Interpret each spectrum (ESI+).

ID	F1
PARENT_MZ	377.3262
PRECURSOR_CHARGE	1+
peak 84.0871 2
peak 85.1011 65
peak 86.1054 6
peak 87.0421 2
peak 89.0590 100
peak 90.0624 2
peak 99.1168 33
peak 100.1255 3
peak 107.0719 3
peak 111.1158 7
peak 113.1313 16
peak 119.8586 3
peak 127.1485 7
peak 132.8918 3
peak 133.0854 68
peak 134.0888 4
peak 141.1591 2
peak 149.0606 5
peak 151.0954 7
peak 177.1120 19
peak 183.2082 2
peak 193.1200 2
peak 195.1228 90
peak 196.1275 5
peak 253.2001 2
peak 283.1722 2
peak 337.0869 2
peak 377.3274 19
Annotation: Likely formula C21H44O5 ([M+H]+, ion C21H45O5+). Observed at 6.1 min.
Peaks: 85.1011: C6H13+ | 99.1168: C7H15+ | 111.1158: C8H15+ | 127.1485: C9H19+ | 151.0954: C6H15O4+ | 195.1228: C8H19O5+ | 377.3274: C21H45O5+ precursor
Chance of each structure for C21H44O5 [M+H]+: 2-[2-[2-(2-tridecoxyethoxy)ethoxy]ethoxy]ethanol, CCCCCCCCCCCCCOCCOCCOCCOCCO 0.43 | 2-[2-[2-[2-(11-methyldodecoxy)ethoxy]ethoxy]ethoxy]ethanol, CC(C)CCCCCCCCCCOCCOCCOCCOCCO 0.05 | not listed 0.52

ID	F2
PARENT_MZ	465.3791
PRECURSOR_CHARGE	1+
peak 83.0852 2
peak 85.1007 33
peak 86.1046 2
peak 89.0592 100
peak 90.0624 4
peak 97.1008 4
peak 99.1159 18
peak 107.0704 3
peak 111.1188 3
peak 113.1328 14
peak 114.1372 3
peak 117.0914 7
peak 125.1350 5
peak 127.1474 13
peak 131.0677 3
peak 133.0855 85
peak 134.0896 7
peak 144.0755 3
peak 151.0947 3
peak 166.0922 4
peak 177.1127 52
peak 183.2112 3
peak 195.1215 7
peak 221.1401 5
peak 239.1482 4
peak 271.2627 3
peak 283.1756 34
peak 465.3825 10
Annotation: Likely formula C25H52O7 ([M+H]+, ion C25H53O7+). Likely class: Organooxygen compounds. Observed at 6.1 min.
Peaks: 85.1007: C6H13+ | 99.1159: C7H15+ | 113.1328: C8H17+ | 117.0914: C6H13O2+ | 127.1474: C9H19+ | 239.1482: C10H23O6+ | 283.1756: C12H27O7+ | 465.3825: C25H53O7+ precursor
Chance of each structure for C25H52O7 [M+H]+: CCCCCCCCCCCCCOCCOCCOCCOCCOCCOCCO 0.30 | CC(C)CCCCCCCCCCOCCOCCOCCOCCOCCOCCO 0.05 | not listed 0.65

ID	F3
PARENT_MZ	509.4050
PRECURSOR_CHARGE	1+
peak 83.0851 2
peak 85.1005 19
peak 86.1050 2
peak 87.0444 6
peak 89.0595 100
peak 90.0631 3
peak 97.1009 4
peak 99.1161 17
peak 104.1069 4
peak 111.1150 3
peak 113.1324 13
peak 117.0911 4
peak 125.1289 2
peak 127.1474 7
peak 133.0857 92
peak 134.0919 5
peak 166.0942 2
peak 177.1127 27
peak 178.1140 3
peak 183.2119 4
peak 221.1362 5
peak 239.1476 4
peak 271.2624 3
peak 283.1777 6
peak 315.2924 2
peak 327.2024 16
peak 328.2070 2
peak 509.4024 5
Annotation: Likely formula C27H56O8 ([M+H]+, ion C27H57O8+). Observed at 6.1 min.
Peaks: 85.1005: C6H13+ | 87.0444: C4H7O2+ | 99.1161: C7H15+ | 113.1324: C8H17+ | 117.0911: C6H13O2+ | 127.1474: C9H19+ | 509.4024: C27H57O8+ precursor
Chance of each structure for C27H56O8 [M+H]+: CCCCCCCCCCCCCOCCOCCOCCOCCOCCOCCOCCO 0.13 | CC(C)CCCCCCCCCCOCCOCCOCCOCCOCCOCCOCCO 0.09 | not listed 0.78

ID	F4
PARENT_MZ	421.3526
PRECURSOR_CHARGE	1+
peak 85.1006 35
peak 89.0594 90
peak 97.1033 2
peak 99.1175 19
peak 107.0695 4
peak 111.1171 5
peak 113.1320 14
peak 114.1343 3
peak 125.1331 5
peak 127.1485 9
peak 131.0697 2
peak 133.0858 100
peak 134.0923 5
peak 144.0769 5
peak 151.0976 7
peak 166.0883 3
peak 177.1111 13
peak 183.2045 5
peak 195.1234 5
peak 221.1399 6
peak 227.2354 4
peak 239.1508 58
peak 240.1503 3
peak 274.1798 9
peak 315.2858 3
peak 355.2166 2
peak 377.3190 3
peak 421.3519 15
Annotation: Likely formula C23H48O6 ([M+H]+, ion C23H49O6+). Likely class: Organooxygen compounds. Observed at 6.1 min.
Peaks: 85.1006: C6H13+ | 99.1175: C7H15+ | 111.1171: C8H15+ | 113.1320: C8H17+ | 125.1331: C9H17+ | 127.1485: C9H19+ | 195.1234: C8H19O5+ | 421.3519: C23H49O6+ precursor
Chance of each structure for C23H48O6 [M+H]+: 2-[2-[2-[2-(2-tridecoxyethoxy)ethoxy]ethoxy]ethoxy]ethanol, CCCCCCCCCCCCCOCCOCCOCCOCCOCCO 0.46 | CC(C)CC(C)CC(C)CC(C)COCCOCCOCCOCCOCCO 0.04 | CC(C)CC(C)CCCC(C)CCOCCOCCOCCOCCOCCO 0.03 | not listed 0.47

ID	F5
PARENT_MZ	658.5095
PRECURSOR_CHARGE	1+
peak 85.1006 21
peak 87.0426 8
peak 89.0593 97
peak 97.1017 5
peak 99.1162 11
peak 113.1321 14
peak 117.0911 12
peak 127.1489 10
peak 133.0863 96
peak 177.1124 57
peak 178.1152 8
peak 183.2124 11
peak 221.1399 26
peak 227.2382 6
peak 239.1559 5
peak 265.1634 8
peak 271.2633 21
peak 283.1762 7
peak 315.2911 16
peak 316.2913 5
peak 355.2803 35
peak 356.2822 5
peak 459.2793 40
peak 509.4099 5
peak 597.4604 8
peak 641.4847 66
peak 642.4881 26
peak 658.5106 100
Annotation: Ion formula C33H72NO11+; adduct and structure open. Likely class: Organooxygen compounds. Observed at 6.2 min.
Peaks: 85.1006: C6H13+ | 89.0593: C4H9O2+ | 97.1017: C7H13+ | 99.1162: C7H15+ | 113.1321: C8H17+ | 117.0911: C6H13O2+ | 127.1489: C9H19+ | 133.0863: C6H13O3+ | 177.1124: C8H17O4+ | 221.1399: C13H19NO2+• | 265.1634: C12H25O6+ | 271.2633: C17H35O2+ | 315.2911: C22H37N+• | 459.2793: C20H43O11+ | 641.4847: C33H69O11+ (NH3 lost) | 658.5106: C33H72NO11+ precursor

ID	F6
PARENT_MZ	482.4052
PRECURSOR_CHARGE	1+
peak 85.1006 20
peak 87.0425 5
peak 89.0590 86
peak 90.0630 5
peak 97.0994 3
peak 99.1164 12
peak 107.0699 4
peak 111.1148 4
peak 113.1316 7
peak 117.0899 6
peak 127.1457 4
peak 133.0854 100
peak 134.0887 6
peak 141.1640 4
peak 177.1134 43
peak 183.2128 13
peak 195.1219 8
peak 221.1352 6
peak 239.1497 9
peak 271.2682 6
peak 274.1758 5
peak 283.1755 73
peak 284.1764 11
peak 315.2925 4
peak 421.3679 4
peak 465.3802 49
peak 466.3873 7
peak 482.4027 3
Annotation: Likely formula C25H52O7 ([M+NH4]+, ion C25H56NO7+). Likely class: Organooxygen compounds. Observed at 6.2 min.
Peaks: 85.1006: C6H13+ | 99.1164: C7H15+ | 107.0699: C4H11O3+ | 113.1316: C8H17+ | 141.1640: C10H21+ | 195.1219: C8H19O5+ | 239.1497: C10H23O6+ | 283.1755: C12H27O7+ | 482.4027: C25H56NO7+ precursor
Chance of each structure for C25H52O7 [M+NH4]+: CCCCCCCCCCCCCOCCOCCOCCOCCOCCOCCO 0.30 | CC(C)CCCCCCCCCCOCCOCCOCCOCCOCCOCCO 0.09 | not listed 0.61

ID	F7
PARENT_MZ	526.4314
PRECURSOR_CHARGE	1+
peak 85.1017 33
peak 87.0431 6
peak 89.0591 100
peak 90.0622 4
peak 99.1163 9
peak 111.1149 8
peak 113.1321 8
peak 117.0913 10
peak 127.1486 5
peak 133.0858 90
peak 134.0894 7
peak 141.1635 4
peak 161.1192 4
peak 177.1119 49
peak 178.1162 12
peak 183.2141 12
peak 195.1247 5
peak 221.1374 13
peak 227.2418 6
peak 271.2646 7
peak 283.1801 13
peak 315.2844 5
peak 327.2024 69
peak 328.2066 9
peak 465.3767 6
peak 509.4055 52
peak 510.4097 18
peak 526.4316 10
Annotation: Likely formula C27H56O8 ([M+NH4]+, ion C27H60NO8+). Observed at 6.2 min.
Peaks: 85.1017: C6H13+ | 87.0431: C4H7O2+ | 99.1163: C7H15+ | 113.1321: C8H17+ | 117.0913: C6H13O2+ | 127.1486: C9H19+ | 141.1635: C10H21+ | 509.4055: C27H57O8+ (NH3 lost) | 526.4316: C27H60NO8+ precursor
Chance of each structure for C27H56O8 [M+NH4]+: CCCCCCCCCCCCCOCCOCCOCCOCCOCCOCCOCCO 0.30 | CC(C)CCCCCCCCCCOCCOCCOCCOCCOCCOCCOCCO 0.16 | not listed 0.54

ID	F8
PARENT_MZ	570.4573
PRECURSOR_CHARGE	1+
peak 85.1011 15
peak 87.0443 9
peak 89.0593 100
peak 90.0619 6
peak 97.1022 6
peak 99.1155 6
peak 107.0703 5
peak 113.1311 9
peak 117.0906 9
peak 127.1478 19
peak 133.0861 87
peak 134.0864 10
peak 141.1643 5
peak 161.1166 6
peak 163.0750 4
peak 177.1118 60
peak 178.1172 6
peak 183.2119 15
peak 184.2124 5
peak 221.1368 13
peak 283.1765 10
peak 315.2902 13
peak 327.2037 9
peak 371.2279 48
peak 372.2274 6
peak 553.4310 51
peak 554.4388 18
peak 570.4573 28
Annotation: Likely formula C29H60O9 ([M+NH4]+, ion C29H64NO9+). Likely class: Organooxygen compounds. Observed at 6.3 min.
Peaks: 85.1011: C6H13+ | 87.0443: C4H7O2+ | 89.0593: C4H9O2+ | 107.0703: C4H11O3+ | 117.0906: C6H13O2+ | 127.1478: C9H19+ | 133.0861: C6H13O3+ | 141.1643: C10H21+ | 161.1166: C8H17O3+ | 163.0750: C10H11O2+ | 177.1118: C8H17O4+ | 371.2279: C16H35O9+ | 553.4310: C29H61O9+ (NH3 lost) | 570.4573: C29H64NO9+ precursor
Chance of each structure for C29H60O9 [M+NH4]+: CCCCCCCCCCCCCOCCOCCOCCOCCOCCOCCOCCOCCO 0.33 | CC(C)CCCCCCCCCCOCCOCCOCCOCCOCCOCCOCCOCCO 0.07 | not listed 0.60

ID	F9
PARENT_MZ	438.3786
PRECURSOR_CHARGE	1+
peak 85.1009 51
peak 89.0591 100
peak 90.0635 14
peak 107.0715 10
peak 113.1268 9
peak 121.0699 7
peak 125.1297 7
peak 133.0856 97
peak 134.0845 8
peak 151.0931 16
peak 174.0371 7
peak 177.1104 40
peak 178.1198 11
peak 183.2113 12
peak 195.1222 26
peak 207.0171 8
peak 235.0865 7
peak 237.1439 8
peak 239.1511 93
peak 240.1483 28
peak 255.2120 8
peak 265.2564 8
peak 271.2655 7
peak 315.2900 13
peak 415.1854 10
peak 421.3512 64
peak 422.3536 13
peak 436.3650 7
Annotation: Likely formula C23H48O6 ([M+NH4]+, ion C23H52NO6+). Observed at 6.4 min.
Peaks: 85.1009: C6H13+ | 183.2113: C13H27+ | 195.1222: C8H19O5+ | 421.3512: C23H49O6+ (NH3 lost)
Chance of each structure for C23H48O6 [M+NH4]+: 2-[2-[2-[2-(2-tridecoxyethoxy)ethoxy]ethoxy]ethoxy]ethanol, CCCCCCCCCCCCCOCCOCCOCCOCCOCCO 0.30 | not listed 0.70

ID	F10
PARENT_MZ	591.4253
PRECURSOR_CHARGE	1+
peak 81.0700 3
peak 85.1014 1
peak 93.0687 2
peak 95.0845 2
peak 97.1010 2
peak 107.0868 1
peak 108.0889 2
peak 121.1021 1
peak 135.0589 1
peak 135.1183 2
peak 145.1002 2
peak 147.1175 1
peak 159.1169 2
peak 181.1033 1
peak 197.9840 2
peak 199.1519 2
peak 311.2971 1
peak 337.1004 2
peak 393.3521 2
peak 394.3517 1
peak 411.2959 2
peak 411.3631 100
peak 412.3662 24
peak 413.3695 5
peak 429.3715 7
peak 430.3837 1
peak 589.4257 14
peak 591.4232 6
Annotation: Likely formula C35H58O7 ([M+H]+, ion C35H59O7+). Observed at 6.7 min.
Peaks: 411.3631: C29H47O+ | 429.3715: C29H49O2+ | 591.4232: C35H59O7+ precursor
Chance of each structure for C35H58O7 [M+H]+: CCC(CCC(C)C1CCC2C3C(=O)C=C4CC(OC5OC(CO)C(O)C(O)C5O)CCC4(C)C3CCC12C)C(C)C 0.47 | not listed 0.53

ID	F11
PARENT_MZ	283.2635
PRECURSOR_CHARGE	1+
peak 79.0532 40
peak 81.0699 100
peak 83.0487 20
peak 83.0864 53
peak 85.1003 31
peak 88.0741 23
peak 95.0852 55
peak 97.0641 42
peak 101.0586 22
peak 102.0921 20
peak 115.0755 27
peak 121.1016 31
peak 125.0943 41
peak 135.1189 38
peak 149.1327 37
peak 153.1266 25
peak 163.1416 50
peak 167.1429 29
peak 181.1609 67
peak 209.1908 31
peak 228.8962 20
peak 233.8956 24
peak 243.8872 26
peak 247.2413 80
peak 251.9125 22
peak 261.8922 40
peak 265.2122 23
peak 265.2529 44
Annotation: Ion formula C18H35O2+; adduct and structure open. Observed at 7.4 min.
Peaks: 81.0699: C6H9+ | 83.0487: C5H7O+ | 83.0864: C6H11+ | 85.1003: C6H13+ | 95.0852: C7H11+ | 97.0641: C6H9O+ | 115.0755: C6H11O2+ | 121.1016: C9H13+ | 149.1327: C11H17+ | 153.1266: C10H17O+ | 167.1429: C11H19O+ | 209.1908: C14H25O+ (C4H10O lost) | 247.2413: C18H31+ (2 H2O lost) | 265.2529: C18H33O+ (H2O lost)

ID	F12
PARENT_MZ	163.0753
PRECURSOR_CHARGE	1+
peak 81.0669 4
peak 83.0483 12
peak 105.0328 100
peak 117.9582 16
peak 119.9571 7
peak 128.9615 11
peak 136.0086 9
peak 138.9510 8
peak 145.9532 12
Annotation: Ion formula C10H11O2+; adduct and structure open. May be an in-source fragment. Observed at 7.9 min.
Peaks: 83.0483: C5H7O+ (C5H4O lost) | 105.0328: C7H5O+ (C3H6O lost)

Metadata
Species: Homo sapiens
Acquired on: maXis
Preparation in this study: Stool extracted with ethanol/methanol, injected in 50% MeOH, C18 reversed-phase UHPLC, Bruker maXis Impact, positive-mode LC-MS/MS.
Material: stool
Extract: ethanol extraction
Recent antibiotic use: <6 months
Title: CMI - UVA Fecal Metabolomics 10.11.2018
